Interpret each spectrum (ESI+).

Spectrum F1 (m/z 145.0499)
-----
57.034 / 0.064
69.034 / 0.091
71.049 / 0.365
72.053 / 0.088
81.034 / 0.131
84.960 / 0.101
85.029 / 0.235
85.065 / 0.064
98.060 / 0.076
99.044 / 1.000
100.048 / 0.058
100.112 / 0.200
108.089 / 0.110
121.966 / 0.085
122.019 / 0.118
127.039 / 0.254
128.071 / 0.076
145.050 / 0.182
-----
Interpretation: Composition C6H9O4+; not identified further. Observed at 1.1 min.
Peaks: 57.034 C3H5O+ (loss of C3H4O3) | 69.034 C4H5O+ (loss of C2H4O3) | 71.049 C4H7O+ (loss of C2H2O3) | 81.034 C5H5O+ (loss of CH2O2 + H2O) | 85.029 C4H5O2+ (loss of C2H4O2) | 99.044 C5H7O2+ (loss of CH2O2) | 127.039 C6H7O3+ (loss of H2O) | 145.050 C6H9O4+ precursor

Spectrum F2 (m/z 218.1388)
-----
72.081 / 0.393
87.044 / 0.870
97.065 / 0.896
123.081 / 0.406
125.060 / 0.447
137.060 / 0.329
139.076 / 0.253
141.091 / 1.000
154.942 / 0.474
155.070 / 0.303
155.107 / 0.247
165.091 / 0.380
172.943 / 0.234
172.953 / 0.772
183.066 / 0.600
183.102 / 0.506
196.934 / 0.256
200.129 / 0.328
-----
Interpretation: Composition C10H20NO4+; not identified further. Observed at 1.1 min.
Peaks: 87.044 C4H7O2+ | 97.065 C6H9O+ | 123.081 C8H11O+ (loss of C2H9NO3) | 125.060 C7H9O2+ (loss of C3H11NO2) | 137.060 C8H9O2+ (loss of C2H11NO2) | 139.076 C8H11O2+ (loss of C2H9NO2) | 141.091 C8H13O2+ (loss of C2H7NO2) | 155.070 C8H11O3+ (loss of C2H9NO) | 155.107 C9H15O2+ (loss of CH5NO2) | 165.091 C10H13O2+ (loss of 2 H2O + NH3) | 183.102 C10H15O3+ (loss of H2O + NH3) | 200.129 C10H18NO3+ (loss of H2O)

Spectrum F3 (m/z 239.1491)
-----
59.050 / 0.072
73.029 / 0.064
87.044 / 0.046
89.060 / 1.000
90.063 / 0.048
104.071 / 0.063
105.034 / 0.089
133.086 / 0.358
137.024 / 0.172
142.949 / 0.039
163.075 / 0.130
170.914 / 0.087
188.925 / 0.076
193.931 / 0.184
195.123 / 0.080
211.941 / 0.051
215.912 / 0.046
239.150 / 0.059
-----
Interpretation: C10H23O6+; most likely C10H22O6 as [M+H]+. No structure assigned. Observed at 1.1 min.
Peaks: 59.050 C3H7O+ | 73.029 C3H5O2+ | 87.044 C4H7O2+ | 89.060 C4H9O2+ | 105.034 C7H5O+ | 133.086 C6H13O3+ | 195.123 C8H19O5+ (loss of C2H4O) | 239.150 C10H23O6+ precursor
Structure candidates for C10H22O6 [M+H]+, most likely first: pentaethylene glycol, OCCOCCOCCOCCOCCO, p=45% | none of these, p=55%

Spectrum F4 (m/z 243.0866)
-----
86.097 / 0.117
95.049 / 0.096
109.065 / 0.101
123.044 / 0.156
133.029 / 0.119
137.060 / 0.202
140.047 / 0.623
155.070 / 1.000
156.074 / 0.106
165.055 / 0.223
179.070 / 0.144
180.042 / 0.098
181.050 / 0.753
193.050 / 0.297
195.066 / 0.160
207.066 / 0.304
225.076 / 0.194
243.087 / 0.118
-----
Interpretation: Best formula C11H14O6 as [M+H]+; not identified further. Observed at 1.2 min.
Peaks: 95.049 C6H7O+ | 109.065 C7H9O+ | 123.044 C7H7O2+ | 133.029 C8H5O2+ | 137.060 C8H9O2+ | 140.047 C7H8O3+• | 155.070 C8H11O3+ (loss of C3H4O3) | 165.055 C9H9O3+ (loss of C2H6O3) | 179.070 C10H11O3+ (loss of CH2O2 + H2O) | 181.050 C9H9O4+ (loss of C2H6O2) | 193.050 C10H9O4+ (loss of CH6O2) | 195.066 C10H11O4+ (loss of CH4O2) | 207.066 C11H11O4+ (loss of 2 H2O) | 225.076 C11H13O5+ (loss of H2O) | 243.087 C11H15O6+ precursor

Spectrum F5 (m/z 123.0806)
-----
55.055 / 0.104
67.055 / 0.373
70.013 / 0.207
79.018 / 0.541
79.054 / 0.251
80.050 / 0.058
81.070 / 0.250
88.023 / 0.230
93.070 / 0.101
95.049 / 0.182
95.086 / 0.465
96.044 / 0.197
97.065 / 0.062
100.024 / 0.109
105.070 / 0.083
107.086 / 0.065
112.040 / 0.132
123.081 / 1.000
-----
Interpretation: Composition C8H11O+; not identified further. Observed at 1.3 min.
Peaks: 55.055 C4H7+ (loss of C4H4O) | 67.055 C5H7+ (loss of C3H4O) | 79.018 C5H3O+ (loss of C3H8) | 79.054 C6H7+ (loss of C2H4O) | 81.070 C6H9+ (loss of C2H2O) | 93.070 C7H9+ (loss of CH2O) | 95.049 C6H7O+ (loss of C2H4) | 95.086 C7H11+ (loss of CO) | 97.065 C6H9O+ (loss of C2H2) | 105.070 C8H9+ (loss of H2O) | 123.081 C8H11O+ precursor

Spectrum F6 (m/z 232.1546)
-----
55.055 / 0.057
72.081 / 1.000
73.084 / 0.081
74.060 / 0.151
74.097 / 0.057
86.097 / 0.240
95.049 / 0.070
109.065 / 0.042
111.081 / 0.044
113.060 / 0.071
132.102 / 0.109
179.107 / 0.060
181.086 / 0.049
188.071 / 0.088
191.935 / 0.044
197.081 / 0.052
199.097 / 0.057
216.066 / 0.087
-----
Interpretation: Composition C11H22NO4+; not identified further. Observed at 1.3 min.
Peaks: 55.055 C4H7+ | 72.081 C4H10N+ | 74.060 C3H8NO+ | 74.097 C4H12N+ | 86.097 C5H12N+ | 95.049 C6H7O+ | 109.065 C7H9O+ | 111.081 C7H11O+ | 113.060 C6H9O2+ | 132.102 C6H14NO2+ | 179.107 C11H15O2+ (loss of 2 H2O + NH3)

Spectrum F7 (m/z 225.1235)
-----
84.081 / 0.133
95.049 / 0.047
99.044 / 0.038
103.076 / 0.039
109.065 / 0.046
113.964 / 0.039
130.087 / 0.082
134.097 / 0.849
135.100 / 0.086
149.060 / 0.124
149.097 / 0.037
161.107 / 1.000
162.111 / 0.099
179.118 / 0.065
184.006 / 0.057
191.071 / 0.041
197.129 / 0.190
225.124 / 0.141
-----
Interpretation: Composition C11H17N2O3+; not identified further. Observed at 1.3 min.
Peaks: 84.081 C5H10N+ | 95.049 C6H7O+ | 109.065 C7H9O+ | 130.087 C6H12NO2+ (loss of C5H5NO) | 134.097 C9H12N+ (loss of C2H5NO3) | 149.060 C9H9O2+ (loss of C2H8N2O) | 161.107 C10H13N2+ (loss of CH2O2 + H2O) | 179.118 C10H15N2O+ (loss of CH2O2) | 197.129 C10H17N2O2+ (loss of CO) | 225.124 C11H17N2O3+ precursor

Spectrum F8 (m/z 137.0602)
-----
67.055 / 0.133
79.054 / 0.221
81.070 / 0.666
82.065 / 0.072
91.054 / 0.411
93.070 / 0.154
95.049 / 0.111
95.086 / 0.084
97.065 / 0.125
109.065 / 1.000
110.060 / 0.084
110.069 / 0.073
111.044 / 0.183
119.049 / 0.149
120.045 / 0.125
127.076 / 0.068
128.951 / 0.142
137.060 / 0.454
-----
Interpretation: Composition C8H9O2+; not identified further. Observed at 1.3 min.
Peaks: 67.055 C5H7+ (loss of C3H2O2) | 79.054 C6H7+ (loss of C2H2O2) | 81.070 C6H9+ (loss of C2O2) | 91.054 C7H7+ (loss of CH2O2) | 93.070 C7H9+ (loss of CO2) | 95.049 C6H7O+ (loss of C2H2O) | 109.065 C7H9O+ (loss of CO) | 111.044 C6H7O2+ (loss of C2H2) | 119.049 C8H7O+ (loss of H2O) | 137.060 C8H9O2+ precursor

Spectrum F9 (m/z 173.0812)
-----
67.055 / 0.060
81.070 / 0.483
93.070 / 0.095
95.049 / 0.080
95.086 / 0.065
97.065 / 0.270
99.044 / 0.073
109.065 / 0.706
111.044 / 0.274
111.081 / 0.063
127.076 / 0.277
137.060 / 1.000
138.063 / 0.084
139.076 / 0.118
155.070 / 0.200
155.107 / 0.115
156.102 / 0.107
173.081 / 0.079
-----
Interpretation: Composition C8H13O4+; not identified further. Observed at 1.3 min.
Peaks: 67.055 C5H7+ | 81.070 C6H9+ (loss of C2H4O4) | 93.070 C7H9+ (loss of CH4O4) | 95.049 C6H7O+ (loss of C2H6O3) | 95.086 C7H11+ (loss of CH2O4) | 97.065 C6H9O+ (loss of C2H4O3) | 99.044 C5H7O2+ (loss of C3H6O2) | 109.065 C7H9O+ (loss of CH2O2 + H2O) | 111.044 C6H7O2+ (loss of C2H6O2) | 111.081 C7H11O+ (loss of CH2O3) | 127.076 C7H11O2+ (loss of CH2O2) | 137.060 C8H9O2+ (loss of 2 H2O) | 155.070 C8H11O3+ (loss of H2O) | 173.081 C8H13O4+ precursor

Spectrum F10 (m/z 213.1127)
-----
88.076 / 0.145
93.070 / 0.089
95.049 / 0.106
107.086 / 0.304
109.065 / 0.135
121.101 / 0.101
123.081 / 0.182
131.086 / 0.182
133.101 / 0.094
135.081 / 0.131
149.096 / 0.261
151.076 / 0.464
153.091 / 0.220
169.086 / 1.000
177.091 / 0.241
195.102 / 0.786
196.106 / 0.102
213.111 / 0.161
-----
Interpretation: Composition C11H17O4+; not identified further. Observed at 1.3 min.
Peaks: 93.070 C7H9+ | 95.049 C6H7O+ | 107.086 C8H11+ | 109.065 C7H9O+ | 121.101 C9H13+ (loss of C2H4O4) | 123.081 C8H11O+ (loss of C3H6O3) | 131.086 C10H11+ (loss of CH6O4) | 133.101 C10H13+ (loss of CH4O4) | 135.081 C9H11O+ (loss of C2H6O3) | 149.096 C10H13O+ (loss of CH2O2 + H2O) | 151.076 C9H11O2+ (loss of C2H6O2) | 153.091 C9H13O2+ (loss of C2H4O2) | 169.086 C9H13O3+ (loss of C2H4O) | 177.091 C11H13O2+ (loss of 2 H2O) | 195.102 C11H15O3+ (loss of H2O) | 213.111 C11H17O4+ precursor

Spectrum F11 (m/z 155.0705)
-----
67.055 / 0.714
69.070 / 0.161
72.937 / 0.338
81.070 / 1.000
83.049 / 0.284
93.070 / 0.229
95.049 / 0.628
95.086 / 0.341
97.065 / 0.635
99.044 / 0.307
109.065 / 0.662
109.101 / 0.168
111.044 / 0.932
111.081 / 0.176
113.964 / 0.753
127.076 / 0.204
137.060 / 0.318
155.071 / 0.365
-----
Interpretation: Composition C8H11O3+; not identified further. Observed at 1.3 min.
Peaks: 67.055 C5H7+ (loss of C3H4O3) | 69.070 C5H9+ (loss of C3H2O3) | 81.070 C6H9+ (loss of C2H2O3) | 83.049 C5H7O+ (loss of C3H4O2) | 93.070 C7H9+ (loss of CH2O3) | 95.049 C6H7O+ (loss of C2H4O2) | 97.065 C6H9O+ (loss of C2H2O2) | 99.044 C5H7O2+ (loss of C3H4O) | 109.065 C7H9O+ (loss of CH2O2) | 111.044 C6H7O2+ (loss of C2H4O) | 111.081 C7H11O+ (loss of CO2) | 127.076 C7H11O2+ (loss of CO) | 137.060 C8H9O2+ (loss of H2O) | 155.071 C8H11O3+ precursor

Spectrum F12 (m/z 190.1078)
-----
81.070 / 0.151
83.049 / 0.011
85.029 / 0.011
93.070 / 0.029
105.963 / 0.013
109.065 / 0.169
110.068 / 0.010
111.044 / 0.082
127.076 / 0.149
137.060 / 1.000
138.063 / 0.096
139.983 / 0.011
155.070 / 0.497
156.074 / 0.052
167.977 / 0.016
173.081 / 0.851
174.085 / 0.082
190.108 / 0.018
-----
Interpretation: C8H16NO4+; most likely C8H12O4 as [M+NH4]+. No structure assigned. Observed at 1.4 min.
Peaks: 81.070 C6H9+ | 109.065 C7H9O+ (loss of CH7NO3) | 111.044 C6H7O2+ (loss of C2H9NO2) | 127.076 C7H11O2+ (loss of CH5NO2) | 137.060 C8H9O2+ (loss of 2 H2O + NH3) | 155.070 C8H11O3+ (loss of H2O + NH3) | 173.081 C8H13O4+ (loss of NH3) | 190.108 C8H16NO4+ precursor

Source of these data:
Organism: Homo sapiens
Instrument: Q Exactive
Study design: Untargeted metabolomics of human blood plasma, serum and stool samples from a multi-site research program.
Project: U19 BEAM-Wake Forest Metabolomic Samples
Tags: Serum, Plasma, Fecal
